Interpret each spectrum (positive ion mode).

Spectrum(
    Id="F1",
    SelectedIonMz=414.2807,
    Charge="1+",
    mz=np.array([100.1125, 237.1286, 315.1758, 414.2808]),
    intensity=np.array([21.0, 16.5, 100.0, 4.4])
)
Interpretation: Ion C29H36NO+, likely [M+H]+ of C29H35NO; structure open. Likely class: Benzene and substituted derivatives. Estimated probability 0.98. It comes off at 9.5 min.
Peak formulas, by exact mass: 100.1125: C6H14N+; 237.1286: C17H17O+; 315.1758: C23H23O+ (C6H13N lost); 414.2808: C29H36NO+ precursor

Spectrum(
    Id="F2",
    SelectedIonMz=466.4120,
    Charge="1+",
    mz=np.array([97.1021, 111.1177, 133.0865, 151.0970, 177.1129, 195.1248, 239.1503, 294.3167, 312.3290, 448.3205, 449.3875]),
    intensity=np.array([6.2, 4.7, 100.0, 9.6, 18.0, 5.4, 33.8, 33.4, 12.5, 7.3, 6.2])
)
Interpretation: Ion C25H56NO6+, likely [M+NH4]+ of C25H52O6; structure open. Likely class: Organooxygen compounds. Estimated probability 0.97. It comes off at 10.2 min.
Peak formulas, by exact mass: 97.1021: C7H13+; 111.1177: C8H15+; 151.0970: C6H15O4+; 239.1503: C10H23O6+
Ranked candidates for C25H52O6 [M+NH4]+: CCCCCCCCCCCCCCCOCCOCCOCCOCCOCCO 0.44; none of these 0.56

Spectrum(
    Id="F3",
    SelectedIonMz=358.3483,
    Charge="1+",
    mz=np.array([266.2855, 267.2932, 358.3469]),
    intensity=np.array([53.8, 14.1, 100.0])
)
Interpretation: Ion formula C25H44N+; adduct and structure open. Estimated probability 0.97. It comes off at 9.2 min.
Peak formulas, by exact mass: 266.2855: C18H36N+ (C7H8 lost); 358.3469: C25H44N+ precursor

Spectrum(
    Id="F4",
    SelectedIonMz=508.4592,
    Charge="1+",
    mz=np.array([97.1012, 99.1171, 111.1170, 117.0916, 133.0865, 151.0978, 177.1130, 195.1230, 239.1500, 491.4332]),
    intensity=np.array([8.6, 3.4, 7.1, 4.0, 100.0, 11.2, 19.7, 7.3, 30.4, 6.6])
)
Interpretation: Ion C28H62NO6+, likely [M+NH4]+ of C28H58O6; structure open. Likely class: Organooxygen compounds. Estimated probability 0.98. It comes off at 13.6 min.
Peak formulas, by exact mass: 97.1012: C7H13+; 111.1170: C8H15+; 151.0978: C6H15O4+; 195.1230: C8H19O5+; 239.1500: C10H23O6+; 491.4332: C28H59O6+ (NH3 lost)
Ranked candidates for C28H58O6 [M+NH4]+: 2-[2-[2-[2-(2-octadecoxyethoxy)ethoxy]ethoxy]ethoxy]ethanol, CCCCCCCCCCCCCCCCCCOCCOCCOCCOCCOCCO 0.50; CCCCCCCCCCCCCCCCCCC(O)COCCOCCOCCOCCO 0.03; none of these 0.47

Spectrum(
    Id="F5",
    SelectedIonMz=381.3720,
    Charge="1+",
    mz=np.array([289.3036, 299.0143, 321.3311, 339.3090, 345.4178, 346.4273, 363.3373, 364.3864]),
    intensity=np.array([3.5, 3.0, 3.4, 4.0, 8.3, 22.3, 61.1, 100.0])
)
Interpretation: Unknown. It comes off at 10.0 min.

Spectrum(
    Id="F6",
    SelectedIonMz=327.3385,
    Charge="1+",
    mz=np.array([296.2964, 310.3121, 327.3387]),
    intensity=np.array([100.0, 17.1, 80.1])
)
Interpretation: Ion C20H43N2O+, likely [M+H]+ of C20H42N2O; structure open. Estimated probability 0.99. It comes off at 9.0 min.
Peak formulas, by exact mass: 296.2964: C19H38NO+ (CH5N lost); 310.3121: C20H40NO+ (NH3 lost); 327.3387: C20H43N2O+ precursor
Ranked candidates for C20H42N2O [M+H]+: N-[3-(methylamino)propyl]hexadecanamide, CCCCCCCCCCCCCCCC(=O)NCCCNC 0.29; none of these 0.71

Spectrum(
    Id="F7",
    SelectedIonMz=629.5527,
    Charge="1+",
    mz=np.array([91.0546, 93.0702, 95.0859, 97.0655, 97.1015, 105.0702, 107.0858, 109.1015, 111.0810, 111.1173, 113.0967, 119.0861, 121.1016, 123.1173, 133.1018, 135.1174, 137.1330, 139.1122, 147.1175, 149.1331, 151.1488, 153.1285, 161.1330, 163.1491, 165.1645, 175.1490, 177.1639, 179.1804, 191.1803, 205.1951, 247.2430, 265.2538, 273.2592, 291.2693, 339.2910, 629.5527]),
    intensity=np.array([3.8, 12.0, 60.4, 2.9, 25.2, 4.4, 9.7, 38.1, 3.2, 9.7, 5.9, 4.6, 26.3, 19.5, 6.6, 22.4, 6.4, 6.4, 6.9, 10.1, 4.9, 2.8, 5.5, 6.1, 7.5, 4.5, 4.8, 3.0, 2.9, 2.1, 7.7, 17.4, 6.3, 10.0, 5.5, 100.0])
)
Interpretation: Tentative composition C41H73O4+. It comes off at 17.7 min.
Peak formulas, by exact mass: 91.0546: C7H7+; 93.0702: C7H9+; 95.0859: C7H11+; 97.0655: C6H9O+; 97.1015: C7H13+; 105.0702: C8H9+; 107.0858: C8H11+; 109.1015: C8H13+; 111.0810: C7H11O+; 111.1173: C8H15+; 113.0967: C7H13O+; 119.0861: C9H11+; 121.1016: C9H13+; 123.1173: C9H15+; 133.1018: C10H13+; 135.1174: C10H15+; 137.1330: C10H17+; 139.1122: C9H15O+; 147.1175: C11H15+; 149.1331: C11H17+; 151.1488: C11H19+; 153.1285: C10H17O+; 161.1330: C12H17+; 163.1491: C12H19+; 165.1645: C12H21+; 175.1490: C13H19+; 177.1639: C13H21+; 179.1804: C13H23+; 191.1803: C14H23+; 247.2430: C18H31+; 265.2538: C18H33O+; 273.2592: C20H33+; 291.2693: C20H35O+; 339.2910: C21H39O3+; 629.5527: C41H73O4+ precursor

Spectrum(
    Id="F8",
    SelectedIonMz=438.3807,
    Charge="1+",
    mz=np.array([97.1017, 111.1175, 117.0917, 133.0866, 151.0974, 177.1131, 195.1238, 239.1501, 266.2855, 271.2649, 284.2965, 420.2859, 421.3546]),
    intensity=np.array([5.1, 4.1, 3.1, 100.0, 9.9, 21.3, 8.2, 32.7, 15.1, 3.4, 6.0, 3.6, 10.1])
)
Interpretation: Ion C23H52NO6+, likely [M+NH4]+ of C23H48O6; structure open. Likely class: Organooxygen compounds. Estimated probability 0.93. It comes off at 8.4 min.
Peak formulas, by exact mass: 97.1017: C7H13+; 111.1175: C8H15+; 151.0974: C6H15O4+; 195.1238: C8H19O5+; 239.1501: C10H23O6+; 421.3546: C23H49O6+ (NH3 lost)
Ranked candidates for C23H48O6 [M+NH4]+: 2-[2-[2-[2-(2-tridecoxyethoxy)ethoxy]ethoxy]ethoxy]ethanol, CCCCCCCCCCCCCOCCOCCOCCOCCOCCO 0.21; none of these 0.79

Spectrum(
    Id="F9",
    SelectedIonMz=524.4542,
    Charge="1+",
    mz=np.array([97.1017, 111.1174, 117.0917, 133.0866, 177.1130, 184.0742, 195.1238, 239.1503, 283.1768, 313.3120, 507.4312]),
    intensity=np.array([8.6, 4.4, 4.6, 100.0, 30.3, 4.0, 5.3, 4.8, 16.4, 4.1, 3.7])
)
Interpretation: Ion C28H62NO7+, likely [M+NH4]+ of C28H58O7; structure open. Likely class: Organooxygen compounds. Estimated probability 0.98. It comes off at 11.0 min.
Peak formulas, by exact mass: 97.1017: C7H13+; 111.1174: C8H15+; 117.0917: C6H13O2+; 195.1238: C8H19O5+; 239.1503: C10H23O6+; 283.1768: C12H27O7+
Ranked candidates for C28H58O7 [M+NH4]+: CCCCCCCCCCCCCCCCOCCOCCOCCOCCOCCOCCO 0.47; none of these 0.53

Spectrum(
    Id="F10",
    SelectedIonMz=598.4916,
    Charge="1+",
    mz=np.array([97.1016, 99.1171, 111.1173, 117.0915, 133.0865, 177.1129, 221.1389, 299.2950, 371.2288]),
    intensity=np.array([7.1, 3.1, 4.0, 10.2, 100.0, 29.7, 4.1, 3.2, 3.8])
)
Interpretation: Ion C31H68NO9+, likely [M+NH4]+ of C31H64O9; structure open. Likely class: Organooxygen compounds. Estimated probability 0.95. It comes off at 9.6 min.
Peak formulas, by exact mass: 97.1016: C7H13+; 111.1173: C8H15+; 117.0915: C6H13O2+
Ranked candidates for C31H64O9 [M+NH4]+: CCCCCCCCCCCCCCCOCCOCCOCCOCCOCCOCCOCCOCCO 0.48; CC(C)CCCC(C)CCCC(C)CCOCCOCCOCCOCCOCCOCCOCCOCCO 0.07; none of these 0.45

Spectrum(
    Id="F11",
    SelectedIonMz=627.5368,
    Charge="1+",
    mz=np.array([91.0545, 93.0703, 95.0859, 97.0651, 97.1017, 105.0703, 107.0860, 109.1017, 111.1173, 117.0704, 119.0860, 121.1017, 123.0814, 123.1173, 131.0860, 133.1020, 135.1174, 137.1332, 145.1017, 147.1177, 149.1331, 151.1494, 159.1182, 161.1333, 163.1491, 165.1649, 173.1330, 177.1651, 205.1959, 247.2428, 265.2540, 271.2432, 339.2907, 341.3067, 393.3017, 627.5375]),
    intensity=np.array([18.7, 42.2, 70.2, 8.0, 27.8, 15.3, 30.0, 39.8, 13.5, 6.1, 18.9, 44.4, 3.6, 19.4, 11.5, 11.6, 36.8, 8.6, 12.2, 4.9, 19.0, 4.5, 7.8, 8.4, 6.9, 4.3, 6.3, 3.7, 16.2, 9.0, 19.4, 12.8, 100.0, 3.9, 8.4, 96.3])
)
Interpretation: Ion C41H71O4+, likely [M+H-H2O]+ of C41H72O5; structure open. Likely class: Glycerolipids. Estimated probability 0.95. It comes off at 16.8 min.
Peak formulas, by exact mass: 91.0545: C7H7+; 93.0703: C7H9+; 95.0859: C7H11+; 97.0651: C6H9O+; 97.1017: C7H13+; 105.0703: C8H9+; 107.0860: C8H11+; 109.1017: C8H13+; 111.1173: C8H15+; 117.0704: C9H9+; 119.0860: C9H11+; 121.1017: C9H13+; 123.1173: C9H15+; 131.0860: C10H11+; 133.1020: C10H13+; 135.1174: C10H15+; 137.1332: C10H17+; 145.1017: C11H13+; 147.1177: C11H15+; 149.1331: C11H17+; 151.1494: C11H19+; 159.1182: C12H15+; 161.1333: C12H17+; 163.1491: C12H19+; 165.1649: C12H21+; 173.1330: C13H17+; 205.1959: C15H25+; 247.2428: C18H31+; 265.2540: C18H33O+; 271.2432: C20H31+; 339.2907: C21H39O3+; 393.3017: C24H41O4+; 627.5375: C41H71O4+ precursor

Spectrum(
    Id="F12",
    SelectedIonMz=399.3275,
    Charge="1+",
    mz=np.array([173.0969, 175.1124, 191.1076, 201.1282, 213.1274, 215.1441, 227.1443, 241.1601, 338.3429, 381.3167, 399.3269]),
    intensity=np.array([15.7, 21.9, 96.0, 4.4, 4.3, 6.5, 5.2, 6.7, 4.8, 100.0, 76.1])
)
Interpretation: Ion C27H43O2+, likely [M+H]+ of C27H42O2; structure open. Likely class: Steroids and steroid derivatives. Estimated probability 0.88. It comes off at 10.5 min.
Peak formulas, by exact mass: 173.0969: C12H13O+; 175.1124: C12H15O+; 191.1076: C12H15O2+; 201.1282: C14H17O+; 213.1274: C15H17O+; 215.1441: C15H19O+; 227.1443: C16H19O+; 241.1601: C17H21O+; 381.3167: C27H41O+ (H2O lost); 399.3269: C27H43O2+ precursor
Ranked candidates for C27H42O2 [M+H]+: CC(C)CCCC(C)C1CCC2C3=C(CCC21C)C1(C)CCC(O)CC1=CC3=O 0.44; CC1=C(C=CC2=CCCC3(C)C2CCC3C(C)CCCC(C)C)CC(O)CC1=O 0.06; none of these 0.50

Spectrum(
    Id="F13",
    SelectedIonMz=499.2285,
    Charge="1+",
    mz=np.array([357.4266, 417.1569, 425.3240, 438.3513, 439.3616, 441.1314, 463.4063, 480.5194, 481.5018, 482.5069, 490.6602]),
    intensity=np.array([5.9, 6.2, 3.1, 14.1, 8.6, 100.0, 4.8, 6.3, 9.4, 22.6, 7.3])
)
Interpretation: Unassigned. It comes off at 10.2 min.

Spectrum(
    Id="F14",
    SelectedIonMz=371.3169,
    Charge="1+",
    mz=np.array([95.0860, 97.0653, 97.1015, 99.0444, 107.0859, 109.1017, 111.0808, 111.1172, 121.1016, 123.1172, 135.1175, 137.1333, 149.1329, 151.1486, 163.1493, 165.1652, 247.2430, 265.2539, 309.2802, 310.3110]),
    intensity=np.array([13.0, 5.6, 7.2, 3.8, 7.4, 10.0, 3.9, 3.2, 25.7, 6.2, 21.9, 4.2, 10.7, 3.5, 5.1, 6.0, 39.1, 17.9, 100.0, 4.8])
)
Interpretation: Ion C22H43O4+, likely [M+H]+ of C22H42O4; structure open. Likely class: Fatty Acyls. Estimated probability 1.00. It comes off at 10.7 min.
Peak formulas, by exact mass: 95.0860: C7H11+; 97.0653: C6H9O+; 97.1015: C7H13+; 107.0859: C8H11+; 109.1017: C8H13+; 121.1016: C9H13+; 123.1172: C9H15+; 135.1175: C10H15+; 137.1333: C10H17+; 149.1329: C11H17+; 163.1493: C12H19+; 165.1652: C12H21+; 265.2539: C18H33O+; 309.2802: C20H37O2+ (C2H6O2 lost)
Ranked candidates for C22H42O4 [M+H]+: 2-(2-hydroxyethoxy)ethyl (Z)-octadec-9-enoate, CCCCCCCCC=CCCCCCCCC(=O)OCCOCCO 0.48; none of these 0.52

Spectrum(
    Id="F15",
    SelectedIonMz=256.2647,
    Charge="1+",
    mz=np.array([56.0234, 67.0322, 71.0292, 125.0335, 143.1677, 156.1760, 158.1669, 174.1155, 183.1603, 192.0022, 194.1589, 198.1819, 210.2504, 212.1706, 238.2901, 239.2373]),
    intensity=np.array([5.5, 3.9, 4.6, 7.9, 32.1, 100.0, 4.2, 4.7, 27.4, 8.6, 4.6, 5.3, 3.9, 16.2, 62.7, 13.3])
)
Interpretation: Ion formula C16H34NO+; adduct and structure open. Estimated probability 0.90. It comes off at 9.5 min.
Peak formulas, by exact mass: 156.1760: C10H22N+; 239.2373: C16H31O+ (NH3 lost)

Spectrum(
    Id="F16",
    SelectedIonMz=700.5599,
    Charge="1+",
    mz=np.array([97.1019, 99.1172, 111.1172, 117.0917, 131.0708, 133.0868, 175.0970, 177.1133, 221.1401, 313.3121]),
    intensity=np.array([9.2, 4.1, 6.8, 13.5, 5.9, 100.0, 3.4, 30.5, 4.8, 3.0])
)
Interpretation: Ion C36H78NO11+, likely [M+NH4]+ of C36H74O11; structure open. Likely class: Organooxygen compounds. Estimated probability 0.99. It comes off at 10.2 min.
Peak formulas, by exact mass: 97.1019: C7H13+; 99.1172: C7H15+; 111.1172: C8H15+; 117.0917: C6H13O2+; 131.0708: C6H11O3+; 133.0868: C6H13O3+; 177.1133: C8H17O4+; 221.1401: C10H21O5+
Ranked candidates for C36H74O11 [M+NH4]+: CCCCCCCCCCCCCCCCOCCOCCOCCOCCOCCOCCOCCOCCOCCOCCO 0.50; none of these 0.50

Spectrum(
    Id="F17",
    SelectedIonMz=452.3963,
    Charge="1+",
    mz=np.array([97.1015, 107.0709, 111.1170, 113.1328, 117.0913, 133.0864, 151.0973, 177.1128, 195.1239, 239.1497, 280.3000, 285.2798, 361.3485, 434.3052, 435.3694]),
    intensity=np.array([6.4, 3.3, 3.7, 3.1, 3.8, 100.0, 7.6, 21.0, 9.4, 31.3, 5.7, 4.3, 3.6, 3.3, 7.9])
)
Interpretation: Ion C24H54NO6+, likely [M+NH4]+ of C24H50O6; structure open. Likely class: Organooxygen compounds. Estimated probability 0.93. It comes off at 9.3 min.
Peak formulas, by exact mass: 97.1015: C7H13+; 151.0973: C6H15O4+; 195.1239: C8H19O5+; 239.1497: C10H23O6+; 435.3694: C24H51O6+ (NH3 lost)
Ranked candidates for C24H50O6 [M+NH4]+: CCCCCCCCCCCCCCOCCOCCOCCOCCOCCO 0.55; none of these 0.45

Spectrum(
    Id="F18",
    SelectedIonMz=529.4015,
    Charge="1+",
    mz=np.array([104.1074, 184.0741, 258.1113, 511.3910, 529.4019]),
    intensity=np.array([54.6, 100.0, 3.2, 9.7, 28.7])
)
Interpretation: Precursor ion composition C32H53N2O4+; no structure assigned. It comes off at 8.2 min.
Peak formulas, by exact mass: 104.1074: C5H14NO+; 184.0741: C9H12O4+•; 511.3910: C32H51N2O3+ (H2O lost); 529.4019: C32H53N2O4+ precursor

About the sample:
Sample origin: Homo sapiens
Acquired on: LTQ Orbitrap Velos
Preparation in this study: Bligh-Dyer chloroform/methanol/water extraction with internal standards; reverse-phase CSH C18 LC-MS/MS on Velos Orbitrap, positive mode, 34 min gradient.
Material: cells
Time: 48 h
Strain: HEK293T
Treatment: GFP plasmid
Title: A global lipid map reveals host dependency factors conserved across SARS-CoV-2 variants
